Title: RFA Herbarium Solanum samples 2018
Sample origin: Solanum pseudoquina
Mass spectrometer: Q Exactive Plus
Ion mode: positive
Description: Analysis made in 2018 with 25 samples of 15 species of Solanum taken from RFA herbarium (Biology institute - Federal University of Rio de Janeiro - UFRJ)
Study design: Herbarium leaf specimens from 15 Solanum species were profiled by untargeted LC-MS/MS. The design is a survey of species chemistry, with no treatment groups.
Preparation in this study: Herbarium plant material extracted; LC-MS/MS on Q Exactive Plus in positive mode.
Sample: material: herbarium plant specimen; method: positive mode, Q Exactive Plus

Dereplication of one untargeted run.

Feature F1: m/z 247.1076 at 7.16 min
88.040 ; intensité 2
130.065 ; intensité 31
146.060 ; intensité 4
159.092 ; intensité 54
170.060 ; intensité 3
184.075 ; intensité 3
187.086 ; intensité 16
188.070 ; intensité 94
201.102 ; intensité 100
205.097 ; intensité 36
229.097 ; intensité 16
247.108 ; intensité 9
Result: Peaks explained: 229.097 C13H13N2O2+, 205.097 C11H13N2O2+, 201.102 C12H13N2O+, 188.070 C11H10NO2+, 159.092 C10H11N2+, 130.065 C9H8N+. Level 2: N-Acetyltryptophan | C13H14N2O3 | [M+H]+ | CC(O)=NC(Cc1c[nH]c2ccccc12)C(=O)O. Belongs to Organic acids and derivatives / Carboxylic acids and derivatives.

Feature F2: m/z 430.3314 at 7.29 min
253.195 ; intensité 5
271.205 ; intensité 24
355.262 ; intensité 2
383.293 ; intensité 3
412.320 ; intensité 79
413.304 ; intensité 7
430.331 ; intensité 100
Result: Ion formula C27H44NO3+; adduct and structure open. Likely class: Steroids and steroid derivatives. (p = 1.00)

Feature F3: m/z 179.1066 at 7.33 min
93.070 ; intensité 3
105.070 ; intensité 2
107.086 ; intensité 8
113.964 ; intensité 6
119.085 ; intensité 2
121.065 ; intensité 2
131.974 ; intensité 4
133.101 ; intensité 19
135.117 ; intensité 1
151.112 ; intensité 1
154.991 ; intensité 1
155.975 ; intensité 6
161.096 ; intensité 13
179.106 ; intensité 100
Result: Ion formula C11H15O2+; adduct and structure open. (p = 1.00)

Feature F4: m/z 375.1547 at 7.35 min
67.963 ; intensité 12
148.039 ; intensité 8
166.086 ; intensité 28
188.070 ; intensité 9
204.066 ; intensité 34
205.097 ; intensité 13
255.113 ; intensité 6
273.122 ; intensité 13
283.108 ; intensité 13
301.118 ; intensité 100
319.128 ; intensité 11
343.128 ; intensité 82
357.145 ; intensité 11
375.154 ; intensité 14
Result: Assigned ions: 343.128 C18H19N2O5+, 301.118 C16H17N2O4+, 283.108 C16H15N2O3+, 273.122 C15H17N2O3+, 204.066 C11H10NO3+, 166.086 C9H12NO2+. Ion C19H23N2O6+, likely [M+H]+ of C19H22N2O6; structure open. (p = 0.82)

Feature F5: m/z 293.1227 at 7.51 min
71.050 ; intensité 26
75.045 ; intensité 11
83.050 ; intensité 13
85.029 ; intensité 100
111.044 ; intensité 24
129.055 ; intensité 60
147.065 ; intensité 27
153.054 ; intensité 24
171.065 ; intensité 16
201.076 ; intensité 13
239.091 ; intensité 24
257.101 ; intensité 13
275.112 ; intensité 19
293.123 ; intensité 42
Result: Assigned ions: 147.065 C6H11O4+, 129.055 C6H9O3+, 85.029 C4H5O2+. Ion formula C12H21O8+; adduct and structure open. (p = 1.00)

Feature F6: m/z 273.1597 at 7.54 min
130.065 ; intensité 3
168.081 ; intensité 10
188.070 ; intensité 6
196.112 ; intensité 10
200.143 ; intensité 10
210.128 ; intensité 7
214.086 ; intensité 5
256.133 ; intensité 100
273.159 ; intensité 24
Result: Ion C16H21N2O2+, likely [M+H]+ of C16H20N2O2; structure open. (p = 0.88).
Structure candidates for C16H20N2O2 [M+H]+, most likely first: 0.46 CCCCC1NC(C(=O)O)Cc2c1[nH]c1ccccc21; 0.16 CC(C)CC1NC(C(=O)O)Cc2c1[nH]c1ccccc21; 0.38 other

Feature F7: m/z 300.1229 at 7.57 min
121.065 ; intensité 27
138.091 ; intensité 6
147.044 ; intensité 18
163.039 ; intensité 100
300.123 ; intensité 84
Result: Ion formula C17H18NO4+; adduct and structure open. Likely class: Cinnamic acids and derivatives. (p = 1.00)

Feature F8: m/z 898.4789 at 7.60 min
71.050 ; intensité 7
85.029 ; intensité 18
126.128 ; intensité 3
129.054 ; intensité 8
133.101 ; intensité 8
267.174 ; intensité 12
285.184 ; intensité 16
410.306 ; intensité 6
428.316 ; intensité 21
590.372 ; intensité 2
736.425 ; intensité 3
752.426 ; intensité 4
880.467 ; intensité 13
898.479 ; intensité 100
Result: Ion C45H72NO17+, likely [M+H]+ of C45H71NO17; structure open. Likely class: Steroids and steroid derivatives. (p = 0.97).
Structure candidates for C45H71NO17 [M+H]+, most likely first: 0.15 CC1CCC2(NC1)OC1CC3C4C(=O)C=C5CC(OC6OC(CO)C(O)C(OC7OC(CO)C(O)C(O)C7O)C6OC6OC(C)C(O)C(O)C6O)CCC5(C)C4CCC3(C)C1C2C (in silico); 0.85 other

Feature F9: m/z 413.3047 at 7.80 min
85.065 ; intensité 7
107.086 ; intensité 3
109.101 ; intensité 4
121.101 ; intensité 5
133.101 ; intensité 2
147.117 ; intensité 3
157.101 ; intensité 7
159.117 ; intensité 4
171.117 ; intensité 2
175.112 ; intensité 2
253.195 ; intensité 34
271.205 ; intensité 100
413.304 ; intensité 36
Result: Main product ions: 271.205 C19H27O+, 253.195 C19H25+, 85.065 C5H9O+. Ion formula C27H41O3+; adduct and structure open. Likely class: Steroids and steroid derivatives. (p = 1.00)

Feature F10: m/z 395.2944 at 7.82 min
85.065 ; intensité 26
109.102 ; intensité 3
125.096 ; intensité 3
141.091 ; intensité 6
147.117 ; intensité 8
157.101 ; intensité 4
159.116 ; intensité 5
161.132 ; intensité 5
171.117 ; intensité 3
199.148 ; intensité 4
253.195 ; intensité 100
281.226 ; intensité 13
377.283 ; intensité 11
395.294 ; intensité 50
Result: Ion formula C27H39O2+; adduct and structure open. Likely class: Steroids and steroid derivatives. (p = 1.00)

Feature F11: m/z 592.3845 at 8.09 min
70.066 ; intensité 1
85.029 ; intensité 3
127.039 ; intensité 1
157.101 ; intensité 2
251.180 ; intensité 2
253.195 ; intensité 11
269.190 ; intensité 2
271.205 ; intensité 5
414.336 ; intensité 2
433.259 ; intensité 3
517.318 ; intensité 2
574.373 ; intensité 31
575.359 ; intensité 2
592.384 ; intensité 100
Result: Ion formula C33H54NO8+; adduct and structure open. Likely class: Steroids and steroid derivatives. (p = 0.99)

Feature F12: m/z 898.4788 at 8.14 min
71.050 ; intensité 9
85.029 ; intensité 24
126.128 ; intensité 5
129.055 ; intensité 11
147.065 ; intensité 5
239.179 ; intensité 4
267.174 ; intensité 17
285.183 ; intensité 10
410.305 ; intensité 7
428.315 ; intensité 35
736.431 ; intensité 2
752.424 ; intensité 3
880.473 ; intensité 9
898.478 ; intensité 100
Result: Main product ions: 428.315 C27H42NO3+, 85.029 C4H5O2+. Ion C45H72NO17+, likely [M+H]+ of C45H71NO17; structure open. Likely class: Steroids and steroid derivatives. (p = 0.97).
Structure candidates for C45H71NO17 [M+H]+, most likely first: 0.15 CC1CCC2(NC1)OC1CC3C4C(=O)C=C5CC(OC6OC(CO)C(O)C(OC7OC(CO)C(O)C(O)C7O)C6OC6OC(C)C(O)C(O)C6O)CCC5(C)C4CCC3(C)C1C2C (in silico); 0.85 other

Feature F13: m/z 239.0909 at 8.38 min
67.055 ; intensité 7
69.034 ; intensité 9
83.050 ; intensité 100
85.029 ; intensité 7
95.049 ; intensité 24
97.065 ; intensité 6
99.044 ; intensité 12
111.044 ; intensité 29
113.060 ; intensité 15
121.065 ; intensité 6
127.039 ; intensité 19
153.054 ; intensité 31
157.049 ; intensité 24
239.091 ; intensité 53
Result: Peaks explained: 153.054 C8H9O3+, 111.044 C6H7O2+, 83.050 C5H7O+. Ion formula C12H15O5+; adduct and structure open. (p = 0.96)

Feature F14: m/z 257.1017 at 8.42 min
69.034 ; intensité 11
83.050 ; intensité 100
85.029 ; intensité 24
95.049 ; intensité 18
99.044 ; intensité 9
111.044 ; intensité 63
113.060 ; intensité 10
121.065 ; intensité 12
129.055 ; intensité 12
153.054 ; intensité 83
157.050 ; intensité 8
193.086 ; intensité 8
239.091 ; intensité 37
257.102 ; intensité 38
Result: Ion formula C12H17O6+; adduct and structure open. Another ion of the same compound would help confirm this. (p = 0.94)

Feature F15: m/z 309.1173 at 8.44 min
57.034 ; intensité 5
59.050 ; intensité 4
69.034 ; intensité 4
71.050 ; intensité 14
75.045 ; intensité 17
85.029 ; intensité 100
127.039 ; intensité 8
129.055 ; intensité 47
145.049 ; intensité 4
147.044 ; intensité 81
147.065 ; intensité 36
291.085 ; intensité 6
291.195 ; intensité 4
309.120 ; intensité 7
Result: Ion formula C12H21O9+; adduct and structure open. (p = 0.99)

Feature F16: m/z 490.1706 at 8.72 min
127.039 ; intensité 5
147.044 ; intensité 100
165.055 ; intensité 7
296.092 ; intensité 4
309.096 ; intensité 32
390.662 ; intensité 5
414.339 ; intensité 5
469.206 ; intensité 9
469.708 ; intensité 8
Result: Ion C24H28NO10+, likely [M+NH4]+ of C24H24O10; structure open. (p = 0.95).
Structure candidates for C24H24O10 [M+NH4]+, most likely first: 0.13 O=C(C=Cc1ccc(O)cc1)OCC1OC(OC(=O)C=Cc2ccc(O)cc2)C(O)C(O)C1O; 0.07 O=C(C=Cc1ccc(O)cc1)OC1OC(CO)C(OC(=O)C=Cc2ccc(O)cc2)C(O)C1O; 0.80 other

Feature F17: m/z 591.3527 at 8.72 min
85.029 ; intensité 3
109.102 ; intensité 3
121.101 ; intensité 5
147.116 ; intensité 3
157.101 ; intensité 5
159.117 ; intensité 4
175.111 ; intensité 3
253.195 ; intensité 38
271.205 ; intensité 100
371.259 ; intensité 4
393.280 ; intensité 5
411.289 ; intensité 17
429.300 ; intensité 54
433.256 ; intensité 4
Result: Ion formula C33H51O9+; adduct and structure open. Likely class: Steroids and steroid derivatives. (p = 1.00)

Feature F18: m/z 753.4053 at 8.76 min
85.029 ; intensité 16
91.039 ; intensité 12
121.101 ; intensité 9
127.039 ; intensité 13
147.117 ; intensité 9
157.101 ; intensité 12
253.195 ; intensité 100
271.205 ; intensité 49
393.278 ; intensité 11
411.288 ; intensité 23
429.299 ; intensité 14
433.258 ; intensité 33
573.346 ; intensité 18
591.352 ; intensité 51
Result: Ion formula C39H61O14+; adduct and structure open. Likely class: Steroids and steroid derivatives. (p = 0.98)

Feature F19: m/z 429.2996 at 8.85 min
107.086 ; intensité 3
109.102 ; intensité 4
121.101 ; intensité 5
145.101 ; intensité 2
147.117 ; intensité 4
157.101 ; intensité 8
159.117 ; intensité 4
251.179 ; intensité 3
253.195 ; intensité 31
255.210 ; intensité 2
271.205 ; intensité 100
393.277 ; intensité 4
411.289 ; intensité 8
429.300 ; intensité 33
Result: Peaks explained: 411.289 C27H39O3+, 271.205 C19H27O+, 253.195 C19H25+, 157.101 C12H13+. Ion formula C27H41O4+; adduct and structure open. Likely class: Steroids and steroid derivatives. (p = 1.00)

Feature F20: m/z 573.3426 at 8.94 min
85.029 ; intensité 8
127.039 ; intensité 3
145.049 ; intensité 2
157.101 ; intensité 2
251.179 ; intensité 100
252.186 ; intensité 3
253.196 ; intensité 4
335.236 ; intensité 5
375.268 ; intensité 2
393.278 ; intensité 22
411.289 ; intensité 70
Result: Peaks explained: 411.289 C27H39O3+, 393.278 C27H37O2+, 251.179 C19H23+, 85.029 C4H5O2+. Ion formula C33H49O8+; adduct and structure open. (p = 0.98)
